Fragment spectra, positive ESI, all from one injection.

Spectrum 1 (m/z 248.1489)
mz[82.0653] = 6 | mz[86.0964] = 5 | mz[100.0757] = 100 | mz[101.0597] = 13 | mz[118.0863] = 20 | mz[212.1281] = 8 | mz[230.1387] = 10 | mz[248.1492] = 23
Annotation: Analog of Hopantenic acid (CC(C)(CO)C(O)C(=O)NCCCC(=O)O); mass difference +14.0157, +CH2. Likely C11H21NO5, observed as [M+H]+. Likely change: one more CH2 (methylated form or homolog). The scaffold is a hypothesis. RT 1.3 min.
Peak formulas, by exact mass: 248.1492 C11H22NO5+ precursor | 230.1387 C11H20NO4+ (loss of H2O) | 212.1281 C11H18NO3+ (loss of 2 H2O) | 118.0863 C5H12NO2+ (loss of C6H10O3) | 101.0597 C5H9O2+ (loss of C6H13NO3) | 100.0757 C5H10NO+ (loss of C6H12O4)

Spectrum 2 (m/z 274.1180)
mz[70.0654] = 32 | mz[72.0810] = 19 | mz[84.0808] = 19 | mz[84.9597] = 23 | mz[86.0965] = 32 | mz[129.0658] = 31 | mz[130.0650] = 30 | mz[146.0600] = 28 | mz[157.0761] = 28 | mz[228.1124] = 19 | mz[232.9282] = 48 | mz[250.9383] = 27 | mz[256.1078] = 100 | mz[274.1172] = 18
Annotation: C14H16N3O3+; most likely C14H15N3O3 as [M+H]+. No structure assigned. RT 1.4 min.
Peak formulas, by exact mass: 274.1172 C14H16N3O3+ precursor | 256.1078 C14H14N3O2+ (loss of H2O) | 228.1124 C13H14N3O+ (loss of CH2O2) | 157.0761 C10H9N2+ (loss of C4H7NO3) | 146.0600 C9H8NO+ (loss of C5H8N2O2) | 130.0650 C9H8N+ (loss of C5H8N2O3) | 129.0658 C5H9N2O2+ (loss of C9H7NO) | 84.0808 C5H10N+ (loss of C9H6N2O3) | 72.0810 C4H10N+ | 70.0654 C4H8N+
Structure candidates for C14H15N3O3 [M+H]+, most likely first: CC1NC(=O)C2CC3(O)c4ccccc4NC3N2C1=O: 0.32 | none of these: 0.68

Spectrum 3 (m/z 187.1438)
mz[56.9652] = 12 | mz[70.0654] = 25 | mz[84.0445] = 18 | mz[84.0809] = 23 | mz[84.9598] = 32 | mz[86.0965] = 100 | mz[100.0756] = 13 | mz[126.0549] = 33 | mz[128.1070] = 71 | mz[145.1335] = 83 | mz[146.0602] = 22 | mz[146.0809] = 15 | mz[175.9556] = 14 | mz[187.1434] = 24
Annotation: C9H18N2O2, [M+H]+: N-(5-acetamidopentyl)acetamide or an isomer (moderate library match). CC(=O)NCCCCCNC(C)=O. (Carboxylic acids and derivatives). RT 1.4 min.
Peak formulas, by exact mass: 187.1434 C9H19N2O2+ precursor | 145.1335 C7H17N2O+ (loss of C2H2O) | 128.1070 C7H14NO+ (loss of C2H5NO) | 100.0756 C5H10NO+ (loss of C4H9NO) | 86.0965 C5H12N+ (loss of C4H7NO2) | 84.0809 C5H10N+ (loss of C4H9NO2) | 84.0445 C4H6NO+ (loss of C5H13NO) | 70.0654 C4H8N+ (loss of C5H11NO2)

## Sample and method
Species: Homo sapiens
Mass spectrometer: Q Exactive
Study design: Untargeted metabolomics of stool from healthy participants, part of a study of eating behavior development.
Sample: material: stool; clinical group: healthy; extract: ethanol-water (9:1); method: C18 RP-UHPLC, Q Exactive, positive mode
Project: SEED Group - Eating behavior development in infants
Tags: Metabolomics
